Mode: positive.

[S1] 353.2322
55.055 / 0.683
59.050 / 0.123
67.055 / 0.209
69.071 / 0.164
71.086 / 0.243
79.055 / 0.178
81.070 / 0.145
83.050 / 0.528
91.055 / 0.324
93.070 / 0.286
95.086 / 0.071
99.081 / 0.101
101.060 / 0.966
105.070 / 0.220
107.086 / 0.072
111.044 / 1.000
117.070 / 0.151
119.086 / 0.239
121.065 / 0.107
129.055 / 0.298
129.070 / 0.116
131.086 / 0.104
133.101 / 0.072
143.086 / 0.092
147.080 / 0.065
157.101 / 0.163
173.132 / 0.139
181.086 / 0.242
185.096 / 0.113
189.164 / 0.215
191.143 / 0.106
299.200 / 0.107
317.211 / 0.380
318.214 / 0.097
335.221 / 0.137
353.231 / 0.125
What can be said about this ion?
Ion formula C20H33O5+; adduct and structure open. Estimated probability 1.00. RT 2.4 min.
Annotated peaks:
  55.055 C4H7+
  59.050 C3H7O+
  67.055 C5H7+
  69.071 C5H9+
  71.086 C5H11+
  79.055 C6H7+
  81.070 C6H9+
  83.050 C5H7O+
  91.055 C7H7+
  93.070 C7H9+
  95.086 C7H11+
  99.081 C6H11O+
  101.060 C5H9O2+
  105.070 C8H9+
  107.086 C8H11+
  111.044 C6H7O2+
  117.070 C9H9+
  119.086 C9H11+
  121.065 C8H9O+
  129.055 C6H9O3+
  129.070 C10H9+
  131.086 C10H11+
  133.101 C10H13+
  143.086 C11H11+
  147.080 C10H11O+
  157.101 C12H13+
  173.132 C13H17+
  181.086 C10H13O3+
  185.096 C13H13O+
  189.164 C14H21+
  191.143 C13H19O+
  299.200 C20H27O2+
  317.211 C20H29O3+
  335.221 C20H31O4+
  353.231 precursor

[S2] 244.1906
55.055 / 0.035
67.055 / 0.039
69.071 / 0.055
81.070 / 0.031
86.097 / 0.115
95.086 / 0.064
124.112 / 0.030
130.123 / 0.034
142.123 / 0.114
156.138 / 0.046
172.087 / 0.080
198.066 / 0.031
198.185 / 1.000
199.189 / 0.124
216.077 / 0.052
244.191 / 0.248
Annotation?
Likely formula C13H25NO3 ([M+H]+, ion C13H26NO3+). Likely class: Carboxylic acids and derivatives. Estimated probability 0.99. RT 2.4 min.
Annotated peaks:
  69.071 C5H9+
  86.097 C5H12N+
  95.086 C7H11+
  142.123 C8H16NO+
  156.138 C9H18NO+
  198.185 C12H24NO+
  244.191 precursor

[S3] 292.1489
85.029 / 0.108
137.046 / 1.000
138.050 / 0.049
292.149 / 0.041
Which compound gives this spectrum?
No confident match or formula. RT 2.2 min.

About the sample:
Sample origin: Mus musculus
Instrument: Q Exactive
Sample metadata: extract: methanol-water (1:1); latitude and longitude as deposited: 35.19 N, 97.44 W; method: C8 column, positive mode, Q Exactive; material: heart slices
Data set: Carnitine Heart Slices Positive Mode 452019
